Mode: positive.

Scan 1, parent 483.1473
STRONG, above 50% of base peak: 379.1361 [C17H24NaO8+]; 335.1462 [C16H24NaO6+]; 275.1253 [C14H20NaO4+]. MEDIUM, 10-50%: 483.1458 [C20H28NaO12+ precursor]; 397.1468 [C19H25O9+ (loss of CH3NaO3)]; 353.1573 [C18H25O7+]; 293.1360; 291.1564 [C15H24NaO4+]; 231.1356 [C13H20NaO2+]; 127.0000 [C3H4NaO4+].
-> Likely formula C20H28O12 ([M+Na]+, ion C20H28NaO12+). Estimated probability 0.98. Retention 10.5 min.

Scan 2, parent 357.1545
STRONG, above 50% of base peak: 217.1220 [C14H17O2+]; 199.1111 [C14H15O+]; 189.1267 [C13H17O+]; 175.1111 [C12H15O+]; 171.1163 [C13H15+]; 157.1007 [C12H13+]; 147.1162 [C11H15+]; 121.0642 [C8H9O+]; 93.0693 [C7H9+]. MEDIUM, 10-50%: 107.0848 [C8H11+].
-> Likely formula C17H24O8 ([M+H]+, ion C17H25O8+). Estimated probability 0.81. Retention 10.5 min.

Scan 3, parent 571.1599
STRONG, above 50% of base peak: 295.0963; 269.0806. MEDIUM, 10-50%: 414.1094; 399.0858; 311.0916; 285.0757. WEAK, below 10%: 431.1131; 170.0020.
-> Not annotated. Retention 10.5 min.

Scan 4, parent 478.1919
STRONG, above 50% of base peak: 235.1324 [C14H19O3+]; 217.1218 [C14H17O2+]. MEDIUM, 10-50%: 207.1374 [C13H19O2+]; 199.1113 [C14H15O+]; 189.1268 [C13H17O+]; 175.1112 [C12H15O+]; 171.1163 [C13H15+]; 147.1161 [C11H15+]; 121.0642 [C8H9O+]; 93.0694 [C7H9+].
-> Best ion formula, uncertain: C20H32NO12+. Estimated probability 0.73. Retention 10.6 min.

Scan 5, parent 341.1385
STRONG, above 50% of base peak: 137.0592 [C8H9O2+]. MEDIUM, 10-50%: 259.0752 [C18H11O2+ (loss of C2H10O3)]; 251.1067 [C17H15O2+ (loss of C3H6O3)]; 231.0798 [C17H11O+]; 219.0800 [C16H11O+]; 199.0754 [C13H11O2+]; 191.0854 [C15H11+]; 187.0750 [C12H11O2+]; 175.0749 [C11H11O2+]; 161.0593 [C10H9O2+].
-> Ion formula C20H21O5+; adduct and structure open. Estimated probability 1.00. Retention 10.6 min.
Ranked candidates for C20H22O6 [M+H-H2O]+: 0.09 Dehydrodiconiferyl alcohol, COc1cc(C2Oc3c(OC)cc(C=CCO)cc3C2CO)ccc1O | 0.03 COc1cc(C2Oc3cc(C=CCO)cc(OC)c3C2CO)ccc1O | 0.88 none of these

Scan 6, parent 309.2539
STRONG, above 50% of base peak: 236.1641 [C14H22NO2+ (loss of C4H11N)]; 123.1162 [C9H15+]. MEDIUM, 10-50%: 309.2538 [C18H33N2O2+ precursor]; 170.1172 [C9H16NO2+]. WEAK, below 10%: 208.1693 [C13H22NO+]; 81.0693.
-> Likely formula C18H32N2O2 ([M+H]+, ion C18H33N2O2+). Estimated probability 0.97. Retention 10.8 min.

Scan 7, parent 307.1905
STRONG, above 50% of base peak: 229.1583 [C16H21O+ (loss of C2H6O3)]; 203.1424 [C14H19O+]; 159.1163 [C12H15+]; 121.1006 [C9H13+]. MEDIUM, 10-50%: 213.1269 [C15H17O+ (loss of C3H10O3)]; 187.1111 [C13H15O+]; 185.1321 [C14H17+]; 145.1005 [C11H13+]; 135.0798 [C9H11O+]; 93.0693 [C7H9+].
-> Ion formula C18H27O4+; adduct and structure open. Estimated probability 1.00. Retention 10.9 min.

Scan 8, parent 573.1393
STRONG, above 50% of base peak: 311.0910 [C18H15O5+]; 271.0599 [C15H11O5+]; 137.0231 [C7H5O3+]. MEDIUM, 10-50%: 447.1059 [C25H19O8+]. WEAK, below 10%: 555.1266 [C31H23O10+ (loss of H2O)]; 469.5538; 437.1216 [C24H21O8+]; 297.0758; 285.0751 [C16H13O5+].
-> Best ion formula, uncertain: C31H25O11+. Estimated probability 0.77. Retention 11.1 min.

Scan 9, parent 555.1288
STRONG, above 50% of base peak: 537.1171 [C31H21O9+ (loss of H2O)]. MEDIUM, 10-50%: 417.0962 [C24H17O7+]; 269.0801 [C16H13O4+]. WEAK, below 10%: 522.0920; 519.1089; 506.0999; 505.0922; 460.0919; 402.0721; 335.0546 [C19H11O6+].
-> Likely formula C31H22O10 ([M+H]+, ion C31H23O10+). Estimated probability 0.96. Retention 11.3 min.

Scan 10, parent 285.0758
STRONG, above 50% of base peak: 285.0754 [C16H13O5+ precursor]. MEDIUM, 10-50%: 270.0520 [C15H10O5+•]; 242.0569 [C14H10O4+•]. WEAK, below 10%: 194.1452.
-> Ion formula C16H13O5+; adduct and structure open. Possibly formed in the source. Estimated probability 0.99. Retention 11.7 min.

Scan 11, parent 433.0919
STRONG, above 50% of base peak: 297.0753 [C17H13O5+]; 137.0227 [C7H5O3+]. MEDIUM, 10-50%: 391.0806 [C22H15O7+ (loss of C2H2O)]; 347.0906 [C21H15O5+ (loss of C3H2O3)]; 201.0541 [C12H9O3+]. WEAK, below 10%: 323.0558; 271.0613; 269.0802 [C16H13O4+].
-> Likely formula C24H16O8 ([M+H]+, ion C24H17O8+). Estimated probability 0.86. Retention 11.7 min.

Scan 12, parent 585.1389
STRONG, above 50% of base peak: 567.1276 [C32H23O10+ (loss of H2O)]. MEDIUM, 10-50%: 431.1117 [C25H19O7+]; 415.0804 [C24H15O7+]. WEAK, below 10%: 552.1039; 535.1018 [C31H19O9+ (loss of CH6O2)]; 449.1219; 416.0878; 351.0490; 285.0749 [C16H13O5+]; 137.0223.
-> Likely formula C32H24O11 ([M+H]+, ion C32H25O11+). Estimated probability 0.71. Retention 11.7 min.

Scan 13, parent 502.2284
STRONG, above 50% of base peak: 219.1376 [C14H19O2+]. MEDIUM, 10-50%: 237.1481 [C14H21O3+]; 201.1268 [C14H17O+]; 149.1321 [C11H17+]; 147.1163 [C11H15+]. WEAK, below 10%: 191.1429 [C13H19O+]; 173.1319 [C13H17+]; 145.0489; 127.0383 [C6H7O3+]; 85.0282 [C4H5O2+].
-> Likely formula C23H32O11 ([M+NH4]+, ion C23H36NO11+). Estimated probability 0.97. Retention 11.7 min.

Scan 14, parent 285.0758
STRONG, above 50% of base peak: 285.0754 [C16H13O5+ precursor]. MEDIUM, 10-50%: 270.0520 [C15H10O5+•]; 242.0569 [C14H10O4+•]. WEAK, below 10%: 249.1465; 135.1725; 88.8612.
-> Ion formula C16H13O5+; adduct and structure open. Possibly formed in the source. Estimated probability 0.99. Retention 11.8 min.

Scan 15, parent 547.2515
STRONG, above 50% of base peak: 503.2604 [C26H40NaO8+ (loss of CO2)]. MEDIUM, 10-50%: 547.2512 [C27H40NaO10+ precursor]; 461.2502 [C24H38NaO7+ (loss of C3H2O3)]; 299.1971 [C18H28NaO2+]. WEAK, below 10%: 485.2505; 443.2444; 423.0223; 341.2086.
-> Likely formula C27H40O10 ([M+Na]+, ion C27H40NaO10+). Estimated probability 0.98. Retention 12.0 min.

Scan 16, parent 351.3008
STRONG, above 50% of base peak: 278.2112 [C17H28NO2+ (loss of C4H11N)]; 123.1162 [C9H15+]. MEDIUM, 10-50%: 351.3010 [C21H39N2O2+ precursor]; 212.1640 [C12H22NO2+].
-> Likely formula C21H38N2O2 ([M+H]+, ion C21H39N2O2+). Estimated probability 0.94. Retention 12.1 min.
Ranked candidates for C21H38N2O2 [M+H]+: 0.23 CCCCCCCCC1CC(=O)N(C2CC(C)(C)NC(C)(C)C2)C1=O | 0.05 CCC1C(=O)N(C2CC(C)(C)NC(C)(C)C2)C(=O)C1C(C)(CC)CC | 0.04 CCC(C)(C)CC1C(=O)N(C2CC(C)(C)NC(C)(C)C2)C(=O)C1(C)C | 0.68 none of these

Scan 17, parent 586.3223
STRONG, above 50% of base peak: 257.2261 [C19H29+]; 127.0384 [C6H7O3+]. MEDIUM, 10-50%: 275.2367 [C19H31O+]; 231.0498 [C9H11O7+]; 159.0282 [C6H7O5+]; 145.0493 [C6H9O4+]; 109.0280 [C6H5O2+]; 105.0176 [C3H5O4+]; 97.0279 [C5H5O2+]; 85.0279 [C4H5O2+].
-> Likely formula C29H44O11 ([M+NH4]+, ion C29H48NO11+). Estimated probability 0.97. Retention 12.3 min.

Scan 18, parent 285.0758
STRONG, above 50% of base peak: 285.0755 [C16H13O5+ precursor]. MEDIUM, 10-50%: 270.0520 [C15H10O5+•]; 242.0572 [C14H10O4+•]. WEAK, below 10%: 242.7990; 240.2320; 172.1182; 111.0436 [C6H7O2+].
-> Ion formula C16H13O5+; adduct and structure open. Estimated probability 1.00. Retention 12.3 min.

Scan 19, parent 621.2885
STRONG, above 50% of base peak: 621.2861 [C30H46NaO12+ precursor]; 577.2966 [C29H46NaO10+ (loss of CO2)]. MEDIUM, 10-50%: 535.2872. WEAK, below 10%: 602.9256; 559.2906; 451.3815; 296.7152; 101.0106; 93.1169.
-> Likely formula C30H46O12 ([M+Na]+, ion C30H46NaO12+). Estimated probability 0.95. Retention 12.4 min.

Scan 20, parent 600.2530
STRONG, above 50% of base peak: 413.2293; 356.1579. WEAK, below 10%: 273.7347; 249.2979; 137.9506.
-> No confident match or formula. Retention 12.7 min.

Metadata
Species: Sorghum bicolor
MS platform: Orbitrap Fusion
Strain: accession PI29
Material: root
Method: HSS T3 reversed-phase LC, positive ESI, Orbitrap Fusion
Data set: Sorghum Root Metabolomics
